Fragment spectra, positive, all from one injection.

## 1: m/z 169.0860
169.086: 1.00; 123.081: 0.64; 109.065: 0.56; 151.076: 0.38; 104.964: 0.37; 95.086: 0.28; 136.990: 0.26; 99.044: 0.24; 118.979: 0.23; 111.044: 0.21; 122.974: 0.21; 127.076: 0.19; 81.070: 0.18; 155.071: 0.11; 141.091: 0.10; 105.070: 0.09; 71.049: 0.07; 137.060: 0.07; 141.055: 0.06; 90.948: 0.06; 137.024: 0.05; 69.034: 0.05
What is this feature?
Likely formula C9H12O3 ([M+H]+, ion C9H13O3+). RT = 11.2 min.
Possible structures for C9H12O3 [M+H]+ (probability): Epoxyoxophorone, CC1(C)CC(=O)C2OC2(C)C1=O (0.10); none of these (0.90)
Annotated peaks: 169.086 precursor; 155.071 C8H11O3+ (CH2 lost); 151.076 C9H11O2+ (H2O lost); 141.091 C8H13O2+ (CO lost); 141.055 C7H9O3+ (C2H4 lost); 137.060 C8H9O2+ (CH4O lost); 127.076 C7H11O2+ (C2H2O lost); 123.081 C8H11O+ (CH2O2 lost); 111.044 C6H7O2+ (C3H6O lost); 109.065 C7H9O+ (C2H4O2 lost); 105.070 C8H9+ (CH2O2 + H2O lost); 99.044 C5H7O2+ (C4H6O lost); 95.086 C7H11+ (C2H2O3 lost); 81.070 C6H9+ (C3H4O3 lost); 71.049 C4H7O+ (C5H6O2 lost); 69.034 C4H5O+

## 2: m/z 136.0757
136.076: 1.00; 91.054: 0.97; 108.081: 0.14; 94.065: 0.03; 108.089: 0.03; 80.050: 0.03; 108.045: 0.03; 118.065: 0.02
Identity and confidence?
Composition C8H10NO+; not identified further. Class: Benzene and substituted derivatives. RT = 11.3 min.
Annotated peaks: 136.076 precursor; 108.081 C7H10N+ (CO lost); 91.054 C7H7+ (CH3NO lost)

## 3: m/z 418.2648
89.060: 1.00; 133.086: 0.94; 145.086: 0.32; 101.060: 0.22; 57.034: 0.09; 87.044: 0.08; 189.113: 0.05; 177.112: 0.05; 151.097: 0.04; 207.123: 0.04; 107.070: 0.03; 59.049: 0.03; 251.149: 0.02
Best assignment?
Likely formula C17H36O10 ([M+NH4]+, ion C17H40NO10+). Class: Glycerolipids. RT = 11.4 min.
Possible structures for C17H36O10 [M+NH4]+ (probability): OCCOCCOCCOCCOCCOCC(O)COCCOCCO (in silico) (0.08); OCCOCCOCCOCCOCC(O)COCCOCCOCCO (in silico) (0.07); none of these (0.85)
Annotated peaks: 207.123 C9H19O5+; 189.113 C9H17O4+; 177.112 C8H17O4+; 151.097 C6H15O4+; 145.086 C7H13O3+; 133.086 C6H13O3+; 101.060 C5H9O2+; 89.060 C4H9O2+; 87.044 C4H7O2+; 57.034 C3H5O+

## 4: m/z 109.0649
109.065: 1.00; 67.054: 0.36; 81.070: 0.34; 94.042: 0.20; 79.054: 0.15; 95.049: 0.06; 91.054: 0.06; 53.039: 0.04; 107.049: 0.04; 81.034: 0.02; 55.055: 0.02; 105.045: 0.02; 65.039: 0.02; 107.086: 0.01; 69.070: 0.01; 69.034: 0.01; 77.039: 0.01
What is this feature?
Likely formula C7H8O ([M+H]+, ion C7H9O+). RT = 11.4 min.
Annotated peaks: 109.065 precursor; 95.049 C6H7O+ (CH2 lost); 94.042 C6H6O+•; 91.054 C7H7+ (H2O lost); 81.070 C6H9+ (CO lost); 81.034 C5H5O+ (C2H4 lost); 79.054 C6H7+ (CH2O lost); 67.054 C5H7+ (C2H2O lost); 65.039 C5H5+ (C2H4O lost); 55.055 C4H7+ (C3H2O lost); 53.039 C4H5+ (C3H4O lost)

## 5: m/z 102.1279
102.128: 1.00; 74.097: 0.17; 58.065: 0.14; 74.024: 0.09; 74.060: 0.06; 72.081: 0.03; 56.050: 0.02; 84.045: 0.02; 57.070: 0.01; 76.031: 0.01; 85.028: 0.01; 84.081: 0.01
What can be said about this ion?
Likely formula C6H15N ([M+H]+, ion C6H16N+). Class: Organonitrogen compounds. RT = 11.4 min.
Possible structures for C6H15N [M+H]+ (probability): Triethylamine, CCN(CC)CC (0.57); hexylamine, CCCCCCN (0.04); none of these (0.39)
Annotated peaks: 102.128 precursor; 74.097 C4H12N+ (C2H4 lost); 72.081 C4H10N+ (C2H6 lost); 58.065 C3H8N+ (C3H8 lost); 57.070 C4H9+ (C2H7N lost)

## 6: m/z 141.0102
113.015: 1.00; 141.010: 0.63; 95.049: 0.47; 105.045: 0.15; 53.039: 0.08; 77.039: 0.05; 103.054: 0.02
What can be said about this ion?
Likely formula C7H5ClO ([M+H]+, ion C7H6ClO+). Class: Benzene and substituted derivatives. RT = 11.4 min.
Possible structures for C7H5ClO [M+H]+ (probability): 4-Chlorobenzaldehyde, O=Cc1ccc(Cl)cc1 (0.24); 2-Chlorobenzaldehyde, O=Cc1ccccc1Cl (0.13); 3-chlorobenzaldehyde, O=Cc1cccc(Cl)c1 (0.10); none of these (0.53)
Annotated peaks: 141.010 precursor; 113.015 C6H6Cl+ (CO lost); 77.039 C6H5+ (CHClO lost); 53.039 C4H5+ (C3HClO lost)

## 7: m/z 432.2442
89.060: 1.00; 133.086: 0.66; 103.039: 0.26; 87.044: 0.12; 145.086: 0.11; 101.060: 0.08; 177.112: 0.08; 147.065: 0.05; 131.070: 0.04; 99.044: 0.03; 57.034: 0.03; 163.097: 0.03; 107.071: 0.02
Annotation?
Likely formula C17H34O11 ([M+NH4]+, ion C17H38NO11+). RT = 11.5 min.
Annotated peaks: 177.112 C8H17O4+; 147.065 C6H11O4+; 145.086 C7H13O3+; 133.086 C6H13O3+; 103.039 C4H7O3+; 101.060 C5H9O2+; 89.060 C4H9O2+; 87.044 C4H7O2+

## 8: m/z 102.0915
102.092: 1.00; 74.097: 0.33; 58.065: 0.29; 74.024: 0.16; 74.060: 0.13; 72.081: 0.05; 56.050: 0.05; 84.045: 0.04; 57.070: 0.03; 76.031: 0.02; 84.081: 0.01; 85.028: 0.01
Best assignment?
Composition C5H12NO+; not identified further. RT = 11.5 min.
Annotated peaks: 102.092 precursor; 84.081 C5H10N+ (H2O lost); 74.097 C4H12N+ (CO lost); 74.060 C3H8NO+ (C2H4 lost); 72.081 C4H10N+ (CH2O lost); 58.065 C3H8N+ (C2H4O lost); 57.070 C4H9+ (CH3NO lost); 56.050 C3H6N+ (C2H6O lost)

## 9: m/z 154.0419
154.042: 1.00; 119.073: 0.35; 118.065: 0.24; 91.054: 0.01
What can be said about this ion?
Composition C8H9ClN+; not identified further. RT = 11.5 min.
Possible structures for C8H8ClN [M+H]+ (probability): 5-chloro-2,3-dihydro-1H-indole, Clc1ccc2c(c1)CCN2 (0.12); 4-chloro-2,3-dihydro-1H-indole, Clc1cccc2c1CCN2 (0.08); 7-chloro-2,3-dihydro-1H-indole, Clc1cccc2c1NCC2 (0.07); 6-chloro-2,3-dihydro-1H-indole, Clc1ccc2c(c1)NCC2 (0.03); none of these (0.70)
Annotated peaks: 154.042 precursor; 119.073 C8H9N+•; 118.065 C8H8N+ (HCl lost); 91.054 C7H7+ (CH2ClN lost)

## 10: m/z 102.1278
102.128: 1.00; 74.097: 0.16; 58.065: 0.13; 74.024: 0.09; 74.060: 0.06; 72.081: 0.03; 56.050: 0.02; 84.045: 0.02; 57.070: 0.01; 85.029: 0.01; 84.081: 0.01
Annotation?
Likely formula C6H15N ([M+H]+, ion C6H16N+). Class: Organonitrogen compounds. RT = 11.6 min.
Possible structures for C6H15N [M+H]+ (probability): Triethylamine, CCN(CC)CC (0.57); hexylamine, CCCCCCN (0.04); none of these (0.39)
Annotated peaks: 102.128 precursor; 74.097 C4H12N+ (C2H4 lost); 72.081 C4H10N+ (C2H6 lost); 58.065 C3H8N+ (C3H8 lost); 57.070 C4H9+ (C2H7N lost)

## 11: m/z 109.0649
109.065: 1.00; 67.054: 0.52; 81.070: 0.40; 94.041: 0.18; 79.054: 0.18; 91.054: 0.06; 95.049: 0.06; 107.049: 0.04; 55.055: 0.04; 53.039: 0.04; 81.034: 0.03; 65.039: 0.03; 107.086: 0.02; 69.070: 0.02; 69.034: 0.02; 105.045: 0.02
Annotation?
Likely formula C7H8O ([M+H]+, ion C7H9O+). RT = 11.6 min.
Annotated peaks: 109.065 precursor; 95.049 C6H7O+ (CH2 lost); 94.041 C6H6O+•; 91.054 C7H7+ (H2O lost); 81.070 C6H9+ (CO lost); 81.034 C5H5O+ (C2H4 lost); 79.054 C6H7+ (CH2O lost); 67.054 C5H7+ (C2H2O lost); 65.039 C5H5+ (C2H4O lost); 55.055 C4H7+ (C3H2O lost); 53.039 C4H5+ (C3H4O lost)

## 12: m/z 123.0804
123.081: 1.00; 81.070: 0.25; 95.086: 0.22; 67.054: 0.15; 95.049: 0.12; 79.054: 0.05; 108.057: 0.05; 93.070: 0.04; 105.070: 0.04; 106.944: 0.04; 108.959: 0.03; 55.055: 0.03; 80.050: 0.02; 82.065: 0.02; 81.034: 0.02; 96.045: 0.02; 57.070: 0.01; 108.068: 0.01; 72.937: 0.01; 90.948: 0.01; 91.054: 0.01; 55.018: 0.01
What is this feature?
Likely formula C8H10O ([M+H]+, ion C8H11O+). Class: Phenols. RT = 11.6 min.
Possible structures for C8H10O [M+H]+ (probability): 3,4-Xylenol, Cc1ccc(O)cc1C (0.06); 2-Methylbenzyl alcohol, Cc1ccccc1CO (0.04); 2,4-dimethylphenol, Cc1ccc(O)c(C)c1 (0.04); 4-Ethylphenol, CCc1ccc(O)cc1 (0.04); 2,6-Xylenol, Cc1cccc(C)c1O (0.04); none of these (0.78)
Annotated peaks: 123.081 precursor; 108.057 C7H8O+•; 105.070 C8H9+ (H2O lost); 95.086 C7H11+ (CO lost); 95.049 C6H7O+ (C2H4 lost); 93.070 C7H9+ (CH2O lost); 81.070 C6H9+ (C2H2O lost); 81.034 C5H5O+ (C3H6 lost); 79.054 C6H7+ (C2H4O lost); 67.054 C5H7+ (C3H4O lost); 57.070 C4H9+ (C4H2O lost); 55.055 C4H7+ (C4H4O lost)

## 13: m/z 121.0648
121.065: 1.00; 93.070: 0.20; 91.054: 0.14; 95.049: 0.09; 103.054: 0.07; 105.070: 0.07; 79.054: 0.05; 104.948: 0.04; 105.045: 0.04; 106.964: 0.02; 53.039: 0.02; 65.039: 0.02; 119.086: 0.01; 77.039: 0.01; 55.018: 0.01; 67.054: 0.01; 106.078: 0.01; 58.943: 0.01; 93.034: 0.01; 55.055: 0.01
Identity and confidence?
Composition C8H9O+; not identified further. RT = 11.6 min.
Annotated peaks: 121.065 precursor; 103.054 C8H7+ (H2O lost); 95.049 C6H7O+ (C2H2 lost); 93.070 C7H9+ (CO lost); 91.054 C7H7+ (CH2O lost); 79.054 C6H7+ (C2H2O lost); 77.039 C6H5+ (C2H4O lost); 65.039 C5H5+ (C3H4O lost); 55.018 C3H3O+ (C5H6 lost); 53.039 C4H5+ (C4H4O lost)

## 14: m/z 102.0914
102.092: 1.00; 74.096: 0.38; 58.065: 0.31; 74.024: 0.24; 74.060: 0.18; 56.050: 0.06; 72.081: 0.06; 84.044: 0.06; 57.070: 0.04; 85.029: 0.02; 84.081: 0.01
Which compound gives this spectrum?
Composition C5H12NO+; not identified further. RT = 11.7 min.
Annotated peaks: 102.092 precursor; 74.096 C4H12N+ (CO lost); 74.060 C3H8NO+ (C2H4 lost); 72.081 C4H10N+ (CH2O lost); 58.065 C3H8N+ (C2H4O lost); 57.070 C4H9+ (CH3NO lost); 56.050 C3H6N+ (C2H6O lost)

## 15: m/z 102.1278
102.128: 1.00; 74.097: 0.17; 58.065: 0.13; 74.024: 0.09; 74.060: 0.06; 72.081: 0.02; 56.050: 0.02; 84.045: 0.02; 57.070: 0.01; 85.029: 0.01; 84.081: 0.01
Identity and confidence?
Likely formula C6H15N ([M+H]+, ion C6H16N+). Class: Organonitrogen compounds. RT = 11.7 min.
Possible structures for C6H15N [M+H]+ (probability): Triethylamine, CCN(CC)CC (0.57); hexylamine, CCCCCCN (0.04); none of these (0.39)
Annotated peaks: 102.128 precursor; 74.097 C4H12N+ (C2H4 lost); 72.081 C4H10N+ (C2H6 lost); 58.065 C3H8N+ (C3H8 lost); 57.070 C4H9+ (C2H7N lost)

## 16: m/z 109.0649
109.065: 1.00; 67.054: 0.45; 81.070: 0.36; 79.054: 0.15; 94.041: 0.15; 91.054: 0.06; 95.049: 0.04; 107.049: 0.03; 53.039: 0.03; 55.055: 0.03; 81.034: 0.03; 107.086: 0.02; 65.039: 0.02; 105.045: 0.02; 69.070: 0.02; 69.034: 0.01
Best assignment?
Composition C7H9O+; not identified further. RT = 11.8 min.
Annotated peaks: 109.065 precursor; 95.049 C6H7O+ (CH2 lost); 94.041 C6H6O+•; 91.054 C7H7+ (H2O lost); 81.070 C6H9+ (CO lost); 81.034 C5H5O+ (C2H4 lost); 79.054 C6H7+ (CH2O lost); 67.054 C5H7+ (C2H2O lost); 55.055 C4H7+ (C3H2O lost); 53.039 C4H5+ (C3H4O lost)

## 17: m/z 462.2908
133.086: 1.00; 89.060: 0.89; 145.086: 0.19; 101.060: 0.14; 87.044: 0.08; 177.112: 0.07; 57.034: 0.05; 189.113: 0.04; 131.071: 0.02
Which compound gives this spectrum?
Likely formula C19H40O11 ([M+NH4]+, ion C19H44NO11+). Class: Glycerolipids. RT = 11.8 min.
Possible structures for C19H40O11 [M+NH4]+ (probability): OCCOCCOCCOCCOCC(O)COCCOCCOCCOCCO (in silico) (0.06); OCCOCCOCCOCCOCCOCC(O)COCCOCCOCCO (in silico) (0.05); none of these (0.89)
Annotated peaks: 189.113 C9H17O4+; 177.112 C8H17O4+; 145.086 C7H13O3+; 133.086 C6H13O3+; 101.060 C5H9O2+; 89.060 C4H9O2+; 87.044 C4H7O2+; 57.034 C3H5O+

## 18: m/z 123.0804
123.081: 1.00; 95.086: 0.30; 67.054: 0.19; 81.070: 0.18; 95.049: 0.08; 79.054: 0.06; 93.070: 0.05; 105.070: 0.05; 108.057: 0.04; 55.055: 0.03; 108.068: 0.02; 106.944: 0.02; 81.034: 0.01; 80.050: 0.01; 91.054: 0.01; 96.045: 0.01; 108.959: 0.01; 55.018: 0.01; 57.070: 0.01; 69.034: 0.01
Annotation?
Composition C8H11O+; not identified further. Class: Phenols. RT = 11.8 min.
Annotated peaks: 123.081 precursor; 108.057 C7H8O+•; 105.070 C8H9+ (H2O lost); 95.086 C7H11+ (CO lost); 95.049 C6H7O+ (C2H4 lost); 93.070 C7H9+ (CH2O lost); 91.054 C7H7+ (CH4O lost); 81.070 C6H9+ (C2H2O lost); 81.034 C5H5O+ (C3H6 lost); 79.054 C6H7+ (C2H4O lost); 67.054 C5H7+ (C3H4O lost); 55.055 C4H7+ (C4H4O lost)

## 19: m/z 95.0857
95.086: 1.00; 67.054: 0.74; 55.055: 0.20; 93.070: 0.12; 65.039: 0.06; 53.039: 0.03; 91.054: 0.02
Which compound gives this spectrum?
Composition C7H11+; not identified further. RT = 11.9 min.
Annotated peaks: 95.086 precursor; 67.054 C5H7+ (C2H4 lost); 65.039 C5H5+ (C2H6 lost); 55.055 C4H7+ (C3H4 lost)

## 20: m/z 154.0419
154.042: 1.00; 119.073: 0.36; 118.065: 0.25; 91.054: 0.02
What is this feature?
Composition C8H9ClN+; not identified further. RT = 11.9 min.
Possible structures for C8H8ClN [M+H]+ (probability): 5-chloro-2,3-dihydro-1H-indole, Clc1ccc2c(c1)CCN2 (0.12); 4-chloro-2,3-dihydro-1H-indole, Clc1cccc2c1CCN2 (0.08); 7-chloro-2,3-dihydro-1H-indole, Clc1cccc2c1NCC2 (0.07); 6-chloro-2,3-dihydro-1H-indole, Clc1ccc2c(c1)NCC2 (0.03); none of these (0.70)
Annotated peaks: 154.042 precursor; 119.073 C8H9N+•; 118.065 C8H8N+ (HCl lost); 91.054 C7H7+ (CH2ClN lost)

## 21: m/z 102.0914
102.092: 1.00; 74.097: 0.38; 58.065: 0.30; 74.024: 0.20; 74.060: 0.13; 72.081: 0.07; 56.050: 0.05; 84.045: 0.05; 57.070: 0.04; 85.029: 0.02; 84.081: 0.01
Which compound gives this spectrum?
Composition C5H12NO+; not identified further. RT = 11.9 min.
Annotated peaks: 102.092 precursor; 74.097 C4H12N+ (CO lost); 74.060 C3H8NO+ (C2H4 lost); 72.081 C4H10N+ (CH2O lost); 58.065 C3H8N+ (C2H4O lost); 57.070 C4H9+ (CH3NO lost); 56.050 C3H6N+ (C2H6O lost)

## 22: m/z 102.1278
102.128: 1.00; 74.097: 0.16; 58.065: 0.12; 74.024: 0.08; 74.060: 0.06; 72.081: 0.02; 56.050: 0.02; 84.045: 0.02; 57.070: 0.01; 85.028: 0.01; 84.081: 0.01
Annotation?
Likely formula C6H15N ([M+H]+, ion C6H16N+). Class: Organonitrogen compounds. RT = 11.9 min.
Possible structures for C6H15N [M+H]+ (probability): Triethylamine, CCN(CC)CC (0.57); hexylamine, CCCCCCN (0.04); none of these (0.39)
Annotated peaks: 102.128 precursor; 74.097 C4H12N+ (C2H4 lost); 72.081 C4H10N+ (C2H6 lost); 58.065 C3H8N+ (C3H8 lost); 57.070 C4H9+ (C2H7N lost)

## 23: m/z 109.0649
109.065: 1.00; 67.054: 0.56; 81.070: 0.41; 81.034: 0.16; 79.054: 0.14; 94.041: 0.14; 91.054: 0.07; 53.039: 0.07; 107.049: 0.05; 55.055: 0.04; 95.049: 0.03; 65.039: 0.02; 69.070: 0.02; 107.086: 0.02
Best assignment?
Composition C7H9O+; not identified further. RT = 11.9 min.
Annotated peaks: 109.065 precursor; 95.049 C6H7O+ (CH2 lost); 94.041 C6H6O+•; 91.054 C7H7+ (H2O lost); 81.070 C6H9+ (CO lost); 81.034 C5H5O+ (C2H4 lost); 79.054 C6H7+ (CH2O lost); 67.054 C5H7+ (C2H2O lost); 65.039 C5H5+ (C2H4O lost); 55.055 C4H7+ (C3H2O lost); 53.039 C4H5+ (C3H4O lost)

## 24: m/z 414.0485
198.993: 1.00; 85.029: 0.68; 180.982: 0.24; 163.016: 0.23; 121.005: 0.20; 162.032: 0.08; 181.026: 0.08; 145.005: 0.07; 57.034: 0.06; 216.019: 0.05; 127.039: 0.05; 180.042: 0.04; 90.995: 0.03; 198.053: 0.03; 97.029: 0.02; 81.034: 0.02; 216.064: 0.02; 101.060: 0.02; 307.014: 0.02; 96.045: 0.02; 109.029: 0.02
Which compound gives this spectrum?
Level 2: Sucralose | C12H19Cl3O8 | [M+NH4]+ | ClCC1(OC2OC(CO)C(Cl)C(O)C2O)OC(CCl)C(O)C1O Regioisomers cannot be ruled out by MS2. (Organic oxygen compounds > Organooxygen compounds). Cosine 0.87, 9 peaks. RT = 11.9 min.
Annotated peaks: 198.993 C6H9Cl2O3+; 180.982 C6H7Cl2O2+; 180.042 C6H11ClNO3+; 163.016 C6H8ClO3+; 162.032 C6H9ClNO2+; 145.005 C6H6ClO2+; 127.039 C6H7O3+; 121.005 C4H6ClO2+; 85.029 C4H5O2+

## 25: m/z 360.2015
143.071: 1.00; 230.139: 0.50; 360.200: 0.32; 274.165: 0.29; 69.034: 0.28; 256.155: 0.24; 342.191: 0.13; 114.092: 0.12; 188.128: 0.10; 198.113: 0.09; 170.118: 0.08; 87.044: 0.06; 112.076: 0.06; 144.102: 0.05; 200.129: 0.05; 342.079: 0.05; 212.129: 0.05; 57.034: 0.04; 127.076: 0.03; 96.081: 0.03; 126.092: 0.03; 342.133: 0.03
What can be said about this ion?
Likely formula C17H29NO7 ([M+H]+, ion C17H30NO7+). RT = 12.0 min.
Possible structures for C17H29NO7 [M+H]+ (probability): C=C(C)C(=O)OCC(O)CN(CC(C)O)CC(O)COC(=O)C(=C)C (in silico) (0.14); none of these (0.86)
Annotated peaks: 360.200 precursor; 342.191 C17H28NO6+ (H2O lost); 274.165 C13H24NO5+ (C4H6O2 lost); 256.155 C13H22NO4+; 230.139 C11H20NO4+; 212.129 C11H18NO3+; 200.129 C10H18NO3+; 198.113 C10H16NO3+; 188.128 C9H18NO3+; 170.118 C9H16NO2+; 144.102 C7H14NO2+; 143.071 C7H11O3+; 114.092 C6H12NO+; 112.076 C6H10NO+; 87.044 C4H7O2+; 69.034 C4H5O+

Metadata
Instrument: Q Exactive HF
Setting: river, Luxembourg monitoring
Extract: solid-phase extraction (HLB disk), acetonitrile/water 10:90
Method: LC-HRMS Q Exactive HF, positive mode
Material: river surface water
Data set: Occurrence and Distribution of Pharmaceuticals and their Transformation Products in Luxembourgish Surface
